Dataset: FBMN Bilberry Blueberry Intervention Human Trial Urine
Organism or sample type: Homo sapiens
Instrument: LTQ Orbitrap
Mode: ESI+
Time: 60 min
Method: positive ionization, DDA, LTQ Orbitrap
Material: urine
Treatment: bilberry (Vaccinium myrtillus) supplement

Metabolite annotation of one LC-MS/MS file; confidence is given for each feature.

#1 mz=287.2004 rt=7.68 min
269.1895:90[C19H25O+ loss of H2O] 262.8223:3 251.1785:27[C19H23+ loss of 2 H2O] 241.1939:10[C18H25+ loss of CH2O2] 241.1590:3 229.1581:100[C16H21O+ loss of C3H6O] 227.1803:4 213.1280:4 211.1481:10[C16H19+ loss of C3H8O2] 209.1312:7[C16H17+ loss of C3H10O2] 205.1218:9[C13H17O2+ loss of C6H10] 195.1157:6 191.1864:3 191.1076:7 191.0883:4 191.0490:3 190.9900:5 190.9530:4 187.1113:5[C13H15O+] 177.0669:82 161.0948:5[C11H13O+] 159.1169:4 159.0794:8[C11H11O+] 143.0296:4 127.9831:3 127.8724:4 127.8617:3 70.9212:3
Result: Ion C19H27O2+, likely [M+H]+ of C19H26O2; structure open. Confidence 0.91.

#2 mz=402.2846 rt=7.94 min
343.2118:10[C18H31O6+ loss of C3H9N] 325.2003:100[C18H29O5+ loss of C3H11NO] 307.6884:3 307.1908:5[C18H27O4+ loss of C3H13NO2] 262.8175:4 241.1794:81[C14H25O3+] 223.1687:17[C14H23O2+] 205.1587:10[C14H21O+] 199.8053:3 199.1689:8[C12H23O2+] 191.7714:4 191.1935:3 191.1137:4 191.0935:3 191.0746:3 191.0264:3 190.9972:4 190.9567:3 187.1475:7[C14H19+] 181.1583:20[C12H21O+] 177.1634:12[C13H21+] 163.1478:35[C12H19+] 155.1425:7[C10H19O+] 144.1012:4 143.0370:4 137.1321:4[C10H17+] 127.9190:3 127.9075:3 127.8772:4 127.8369:3 121.1010:6[C9H13+]
Result: The ion is C21H40NO6+. Confidence 1.00.

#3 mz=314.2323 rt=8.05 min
262.8276:5 255.1585:100[C14H23O4+ loss of C3H9N] 199.8060:4 191.2173:4 191.1806:4 191.1427:4 191.1253:3 191.0711:7 191.0441:5 191.0306:4 191.0025:5 171.1378:3 153.1269:11[C10H17O+] 143.0208:6 135.1162:6[C10H15+] 127.9531:4 127.9114:5
Result: The ion is C17H32NO4+. Confidence 0.97.

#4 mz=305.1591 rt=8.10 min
262.8227:11 259.1535:100[C13H23O5+ loss of CH2O2] 252.1689:5 231.0856:95[C10H15O6+ loss of C4H10O] 213.0755:28 203.0917:11[C9H15O5+] 199.8050:11 191.2238:10 191.1926:6 191.1732:6 191.1404:12 191.0856:10 191.0476:10 191.0322:13 191.0126:6 190.9882:8 190.9745:9 190.9524:15 190.9336:10 185.0803:56[C9H13O4+] 175.0230:12[C6H7O6+] 170.9738:6 167.1393:5 157.0119:14[C6H5O5+] 156.9640:6 143.0183:12 130.0176:5 127.9927:8 127.9493:8 127.9177:8 127.8946:8 127.8637:5 127.8518:11 127.8350:12 76.9121:6 70.9210:9
Result: The ion is C14H25O7+. Confidence 0.97.

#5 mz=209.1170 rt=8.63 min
153.0542:100[C8H9O3+ loss of C4H8] 139.0386:42[C7H7O3+ loss of C5H10] 135.0436:12[C8H7O2+ loss of C4H10O]
Result: The ion is C12H17O3+. Confidence 1.00.

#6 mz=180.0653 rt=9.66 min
162.0539:25[C9H8NO2+ loss of H2O] 143.0267:18 127.8722:14 105.0331:100[C7H5O+ loss of C2H5NO2]
Result: Ion C9H10NO3+, likely [M+H]+ of C9H9NO3; structure open. Confidence 0.97.
Chance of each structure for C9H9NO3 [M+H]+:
- Hippuric acid, O=C(O)CNC(=O)c1ccccc1, p=0.32
- none of these, p=0.68

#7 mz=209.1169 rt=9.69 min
199.8040:5 193.0856:17[C11H13O3+ loss of CH4] 191.2405:3 191.1828:6 191.1052:13 191.0509:4 191.0259:4 190.9960:7 190.9542:6 190.9169:7 190.8969:5 181.1218:100[C11H17O2+ loss of CO] 163.1109:8[C11H15O+ loss of CH2O2] 153.0543:47[C8H9O3+ loss of C4H8] 149.0954:11[C10H13O+ loss of C2H4O2] 145.1008:4[C11H13+ loss of CH2O2 + H2O] 143.0296:6 127.9736:3 127.9633:5 127.9208:5 127.8947:5 127.8756:5 127.8668:3 127.8316:5 125.0592:8[C7H9O2+ loss of C5H8O] 111.0432:5[C6H7O2+ loss of C6H10O] 51.9135:4 51.9101:4
Result: The ion is C12H17O3+. Confidence 1.00.

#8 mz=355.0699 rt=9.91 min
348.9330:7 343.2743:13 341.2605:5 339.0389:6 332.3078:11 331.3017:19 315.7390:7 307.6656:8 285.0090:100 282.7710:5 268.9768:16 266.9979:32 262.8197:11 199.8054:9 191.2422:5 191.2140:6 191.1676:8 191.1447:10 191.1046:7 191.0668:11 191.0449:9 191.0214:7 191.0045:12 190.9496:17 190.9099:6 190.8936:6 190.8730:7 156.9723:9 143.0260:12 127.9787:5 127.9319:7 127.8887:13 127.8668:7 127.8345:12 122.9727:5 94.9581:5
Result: Unknown.

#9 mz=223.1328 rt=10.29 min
199.8063:4 193.1212:5[C12H17O2+ loss of CH2O] 191.7842:6 191.2025:5 191.1840:4 191.1253:8 191.1066:12[C12H15O2+ loss of CH4O] 191.0743:4 191.0662:5 191.0455:5 191.0129:8 190.9746:6 190.9547:3 190.9340:6 190.9125:4 170.9752:3 167.0698:100[C9H11O3+ loss of C4H8] 156.9978:3 153.0543:49[C8H9O3+ loss of C5H10] 145.1003:3 143.0442:6 135.0438:36[C8H7O2+ loss of C5H12O] 127.9760:4 127.9328:5 127.9072:3 127.8883:5 127.8753:5 127.8603:3 127.8444:4 127.8347:5 70.9210:5
Result: The ion is C13H19O3+. Confidence 0.98.
